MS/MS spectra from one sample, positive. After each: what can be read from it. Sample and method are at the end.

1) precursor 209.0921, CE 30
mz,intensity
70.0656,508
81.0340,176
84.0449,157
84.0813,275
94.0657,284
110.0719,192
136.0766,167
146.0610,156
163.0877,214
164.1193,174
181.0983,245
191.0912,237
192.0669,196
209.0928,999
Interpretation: Composition C10H13N2O3+; not identified further. (p = 0.91).
Assigned peaks: 209.0928 C10H13N2O3+ (precursor) | 192.0669 C10H10NO3+ | 181.0983 C9H13N2O2+ | 163.0877 C9H11N2O+ | 146.0610 C9H8NO+ | 136.0766 C8H10NO+ | 94.0657 C6H8N+ | 84.0813 C5H10N+ | 84.0449 C4H6NO+ | 81.0340 C5H5O+ | 70.0656 C4H8N+

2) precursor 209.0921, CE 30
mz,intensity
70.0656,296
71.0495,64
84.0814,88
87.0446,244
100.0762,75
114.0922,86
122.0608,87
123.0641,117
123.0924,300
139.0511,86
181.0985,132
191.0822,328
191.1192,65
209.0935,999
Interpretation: Composition C10H13N2O3+; not identified further. (p = 0.91).
Assigned peaks: 209.0935 C10H13N2O3+ (precursor) | 191.0822 C10H11N2O2+ | 181.0985 C9H13N2O2+ | 139.0511 C6H7N2O2+ | 123.0924 C7H11N2+ | 122.0608 C7H8NO+ | 100.0762 C5H10NO+ | 87.0446 C4H7O2+ | 84.0814 C5H10N+ | 71.0495 C4H7O+ | 70.0656 C4H8N+

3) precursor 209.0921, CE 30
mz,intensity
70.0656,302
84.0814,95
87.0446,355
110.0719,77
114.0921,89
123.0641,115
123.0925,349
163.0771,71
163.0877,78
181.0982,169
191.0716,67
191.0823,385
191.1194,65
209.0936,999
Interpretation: Composition C10H13N2O3+; not identified further. (p = 0.91).
Assigned peaks: 209.0936 C10H13N2O3+ (precursor) | 191.0823 C10H11N2O2+ | 181.0982 C9H13N2O2+ | 163.0877 C9H11N2O+ | 123.0925 C7H11N2+ | 87.0446 C4H7O2+ | 84.0814 C5H10N+ | 70.0656 C4H8N+

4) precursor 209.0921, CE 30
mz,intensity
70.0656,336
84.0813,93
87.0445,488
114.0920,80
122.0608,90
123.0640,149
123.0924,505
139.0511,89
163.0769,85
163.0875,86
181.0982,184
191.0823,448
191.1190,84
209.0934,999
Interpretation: Composition C10H13N2O3+; not identified further. (p = 0.91).
Assigned peaks: 209.0934 C10H13N2O3+ (precursor) | 191.0823 C10H11N2O2+ | 181.0982 C9H13N2O2+ | 163.0875 C9H11N2O+ | 139.0511 C6H7N2O2+ | 123.0924 C7H11N2+ | 122.0608 C7H8NO+ | 87.0445 C4H7O2+ | 84.0813 C5H10N+ | 70.0656 C4H8N+

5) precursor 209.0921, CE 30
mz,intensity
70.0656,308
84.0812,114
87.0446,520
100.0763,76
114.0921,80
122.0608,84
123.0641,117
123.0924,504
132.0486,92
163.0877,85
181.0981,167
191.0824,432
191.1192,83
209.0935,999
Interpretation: Composition C10H13N2O3+; not identified further. (p = 0.91).
Assigned peaks: 209.0935 C10H13N2O3+ (precursor) | 191.0824 C10H11N2O2+ | 181.0981 C9H13N2O2+ | 163.0877 C9H11N2O+ | 123.0924 C7H11N2+ | 122.0608 C7H8NO+ | 100.0763 C5H10NO+ | 87.0446 C4H7O2+ | 84.0812 C5H10N+ | 70.0656 C4H8N+

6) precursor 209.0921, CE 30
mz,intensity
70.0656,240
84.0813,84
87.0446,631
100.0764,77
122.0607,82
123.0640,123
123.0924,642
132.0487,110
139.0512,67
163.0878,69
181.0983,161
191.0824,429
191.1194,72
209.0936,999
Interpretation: Composition C10H13N2O3+; not identified further. (p = 0.91).
Assigned peaks: 209.0936 C10H13N2O3+ (precursor) | 191.0824 C10H11N2O2+ | 181.0983 C9H13N2O2+ | 163.0878 C9H11N2O+ | 139.0512 C6H7N2O2+ | 123.0924 C7H11N2+ | 122.0607 C7H8NO+ | 100.0764 C5H10NO+ | 87.0446 C4H7O2+ | 84.0813 C5H10N+ | 70.0656 C4H8N+

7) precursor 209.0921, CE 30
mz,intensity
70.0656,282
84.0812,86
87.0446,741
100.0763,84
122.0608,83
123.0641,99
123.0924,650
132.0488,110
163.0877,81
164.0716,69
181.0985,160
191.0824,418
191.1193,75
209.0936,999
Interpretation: Composition C10H13N2O3+; not identified further. (p = 0.91).
Assigned peaks: 209.0936 C10H13N2O3+ (precursor) | 191.0824 C10H11N2O2+ | 181.0985 C9H13N2O2+ | 164.0716 C9H10NO2+ | 163.0877 C9H11N2O+ | 123.0924 C7H11N2+ | 122.0608 C7H8NO+ | 100.0763 C5H10NO+ | 87.0446 C4H7O2+ | 84.0812 C5H10N+ | 70.0656 C4H8N+

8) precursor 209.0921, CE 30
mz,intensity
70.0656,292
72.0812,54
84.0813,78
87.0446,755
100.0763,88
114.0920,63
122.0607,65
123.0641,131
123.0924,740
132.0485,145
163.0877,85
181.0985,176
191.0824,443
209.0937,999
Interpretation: Composition C10H13N2O3+; not identified further. (p = 0.91).
Assigned peaks: 209.0937 C10H13N2O3+ (precursor) | 191.0824 C10H11N2O2+ | 181.0985 C9H13N2O2+ | 163.0877 C9H11N2O+ | 123.0924 C7H11N2+ | 122.0607 C7H8NO+ | 100.0763 C5H10NO+ | 87.0446 C4H7O2+ | 84.0813 C5H10N+ | 72.0812 C4H10N+ | 70.0656 C4H8N+

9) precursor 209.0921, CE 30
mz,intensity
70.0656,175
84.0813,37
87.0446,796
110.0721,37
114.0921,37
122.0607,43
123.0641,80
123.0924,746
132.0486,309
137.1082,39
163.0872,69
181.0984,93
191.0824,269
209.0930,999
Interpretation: Composition C10H13N2O3+; not identified further. (p = 0.91).
Assigned peaks: 209.0930 C10H13N2O3+ (precursor) | 191.0824 C10H11N2O2+ | 181.0984 C9H13N2O2+ | 163.0872 C9H11N2O+ | 137.1082 C8H13N2+ | 123.0924 C7H11N2+ | 122.0607 C7H8NO+ | 87.0446 C4H7O2+ | 84.0813 C5H10N+ | 70.0656 C4H8N+

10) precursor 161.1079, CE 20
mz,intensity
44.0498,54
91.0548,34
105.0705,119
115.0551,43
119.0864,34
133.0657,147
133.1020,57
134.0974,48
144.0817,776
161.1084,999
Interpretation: Likely formula C10H12N2 ([M+H]+, ion C10H13N2+). (p = 0.92).
Ranked candidates for C10H12N2 [M+H]+: Tryptamine, NCCc1c[nH]c2ccccc12: 22% | other: 78%
Assigned peaks: 161.1084 C10H13N2+ (precursor) | 144.0817 C10H10N+ | 134.0974 C9H12N+ | 119.0864 C9H11+ | 115.0551 C9H7+ | 105.0705 C8H9+ | 91.0548 C7H7+ | 44.0498 C2H6N+

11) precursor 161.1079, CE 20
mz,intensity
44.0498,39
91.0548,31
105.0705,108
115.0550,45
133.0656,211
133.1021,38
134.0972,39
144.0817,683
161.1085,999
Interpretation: Likely formula C10H12N2 ([M+H]+, ion C10H13N2+). (p = 0.96).
Ranked candidates for C10H12N2 [M+H]+: Tryptamine, NCCc1c[nH]c2ccccc12: 22% | tolazoline, c1ccc(CC2=NCCN2)cc1: 5% | other: 73%
Assigned peaks: 161.1085 C10H13N2+ (precursor) | 144.0817 C10H10N+ | 134.0972 C9H12N+ | 115.0550 C9H7+ | 105.0705 C8H9+ | 91.0548 C7H7+ | 44.0498 C2H6N+

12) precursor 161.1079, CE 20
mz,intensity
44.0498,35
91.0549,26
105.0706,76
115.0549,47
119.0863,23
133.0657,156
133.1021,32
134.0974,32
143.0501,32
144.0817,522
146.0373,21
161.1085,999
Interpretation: Likely formula C10H12N2 ([M+H]+, ion C10H13N2+). (p = 0.94).
Ranked candidates for C10H12N2 [M+H]+: Anatabine, C1=CCC(c2cccnc2)NC1: 24% | other: 76%
Assigned peaks: 161.1085 C10H13N2+ (precursor) | 144.0817 C10H10N+ | 134.0974 C9H12N+ | 119.0863 C9H11+ | 115.0549 C9H7+ | 105.0706 C8H9+ | 91.0549 C7H7+ | 44.0498 C2H6N+

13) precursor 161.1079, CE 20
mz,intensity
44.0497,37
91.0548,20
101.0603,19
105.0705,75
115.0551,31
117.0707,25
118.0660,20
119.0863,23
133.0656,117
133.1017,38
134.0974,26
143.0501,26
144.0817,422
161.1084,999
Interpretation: Likely formula C10H12N2 ([M+H]+, ion C10H13N2+). (p = 0.75).
Assigned peaks: 161.1084 C10H13N2+ (precursor) | 144.0817 C10H10N+ | 134.0974 C9H12N+ | 119.0863 C9H11+ | 118.0660 C8H8N+ | 117.0707 C9H9+ | 115.0551 C9H7+ | 105.0705 C8H9+ | 91.0548 C7H7+ | 44.0497 C2H6N+

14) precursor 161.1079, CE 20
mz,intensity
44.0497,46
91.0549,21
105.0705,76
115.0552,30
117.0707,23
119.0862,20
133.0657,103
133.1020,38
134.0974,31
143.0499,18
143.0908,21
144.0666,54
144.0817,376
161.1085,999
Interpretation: Likely formula C10H12N2 ([M+H]+, ion C10H13N2+). (p = 0.78).
Assigned peaks: 161.1085 C10H13N2+ (precursor) | 144.0817 C10H10N+ | 134.0974 C9H12N+ | 119.0862 C9H11+ | 117.0707 C9H9+ | 115.0552 C9H7+ | 105.0705 C8H9+ | 91.0549 C7H7+ | 44.0497 C2H6N+

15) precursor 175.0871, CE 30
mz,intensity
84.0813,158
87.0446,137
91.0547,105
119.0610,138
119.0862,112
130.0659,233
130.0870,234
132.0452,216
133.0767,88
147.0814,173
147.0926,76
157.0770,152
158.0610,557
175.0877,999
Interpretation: Composition C10H11N2O+; not identified further. (p = 1.00).
Assigned peaks: 175.0877 C10H11N2O+ (precursor) | 158.0610 C10H8NO+ | 157.0770 C10H9N2+ | 147.0926 C9H11N2+ | 133.0767 C8H9N2+ | 132.0452 C8H6NO+ | 130.0659 C9H8N+ | 119.0862 C9H11+ | 119.0610 C7H7N2+ | 91.0547 C7H7+

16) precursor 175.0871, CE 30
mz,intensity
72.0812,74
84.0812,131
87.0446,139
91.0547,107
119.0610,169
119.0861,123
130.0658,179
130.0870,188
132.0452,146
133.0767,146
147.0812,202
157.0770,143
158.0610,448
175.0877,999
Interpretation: Composition C10H11N2O+; not identified further. (p = 1.00).
Assigned peaks: 175.0877 C10H11N2O+ (precursor) | 158.0610 C10H8NO+ | 157.0770 C10H9N2+ | 133.0767 C8H9N2+ | 132.0452 C8H6NO+ | 130.0658 C9H8N+ | 119.0861 C9H11+ | 119.0610 C7H7N2+ | 91.0547 C7H7+

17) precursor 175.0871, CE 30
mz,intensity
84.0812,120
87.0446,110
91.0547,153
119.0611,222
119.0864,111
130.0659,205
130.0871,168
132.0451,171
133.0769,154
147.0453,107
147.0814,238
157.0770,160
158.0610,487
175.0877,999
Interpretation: Composition C10H11N2O+; not identified further. (p = 1.00).
Assigned peaks: 175.0877 C10H11N2O+ (precursor) | 158.0610 C10H8NO+ | 157.0770 C10H9N2+ | 133.0769 C8H9N2+ | 132.0451 C8H6NO+ | 130.0659 C9H8N+ | 119.0864 C9H11+ | 119.0611 C7H7N2+ | 91.0547 C7H7+

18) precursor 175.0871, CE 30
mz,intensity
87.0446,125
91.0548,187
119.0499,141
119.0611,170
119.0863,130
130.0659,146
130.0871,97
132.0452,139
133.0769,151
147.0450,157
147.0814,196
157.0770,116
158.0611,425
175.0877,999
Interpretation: Composition C10H11N2O+; not identified further. (p = 1.00).
Assigned peaks: 175.0877 C10H11N2O+ (precursor) | 158.0611 C10H8NO+ | 157.0770 C10H9N2+ | 133.0769 C8H9N2+ | 132.0452 C8H6NO+ | 130.0659 C9H8N+ | 119.0863 C9H11+ | 119.0611 C7H7N2+ | 119.0499 C8H7O+ | 91.0548 C7H7+

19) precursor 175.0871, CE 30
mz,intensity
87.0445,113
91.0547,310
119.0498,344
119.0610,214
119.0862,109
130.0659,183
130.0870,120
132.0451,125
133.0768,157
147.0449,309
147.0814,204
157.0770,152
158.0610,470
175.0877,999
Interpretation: Composition C10H11N2O+; not identified further. (p = 1.00).
Assigned peaks: 175.0877 C10H11N2O+ (precursor) | 158.0610 C10H8NO+ | 157.0770 C10H9N2+ | 133.0768 C8H9N2+ | 132.0451 C8H6NO+ | 130.0659 C9H8N+ | 119.0862 C9H11+ | 119.0610 C7H7N2+ | 119.0498 C8H7O+ | 91.0547 C7H7+

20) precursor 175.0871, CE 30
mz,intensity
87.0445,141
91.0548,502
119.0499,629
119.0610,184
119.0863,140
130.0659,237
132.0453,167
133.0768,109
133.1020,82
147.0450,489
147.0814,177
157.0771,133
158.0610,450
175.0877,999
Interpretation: Composition C10H11N2O+; not identified further. (p = 1.00).
Assigned peaks: 175.0877 C10H11N2O+ (precursor) | 158.0610 C10H8NO+ | 157.0771 C10H9N2+ | 133.0768 C8H9N2+ | 132.0453 C8H6NO+ | 130.0659 C9H8N+ | 119.0863 C9H11+ | 119.0610 C7H7N2+ | 119.0499 C8H7O+ | 91.0548 C7H7+

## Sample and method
MS platform: Thermo Orbitrap Exploris 480
Preparation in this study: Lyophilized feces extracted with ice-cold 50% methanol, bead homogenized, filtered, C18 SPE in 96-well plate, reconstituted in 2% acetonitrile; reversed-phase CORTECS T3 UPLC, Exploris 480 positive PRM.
Material: feces
Clinical group: healthy control
Extract: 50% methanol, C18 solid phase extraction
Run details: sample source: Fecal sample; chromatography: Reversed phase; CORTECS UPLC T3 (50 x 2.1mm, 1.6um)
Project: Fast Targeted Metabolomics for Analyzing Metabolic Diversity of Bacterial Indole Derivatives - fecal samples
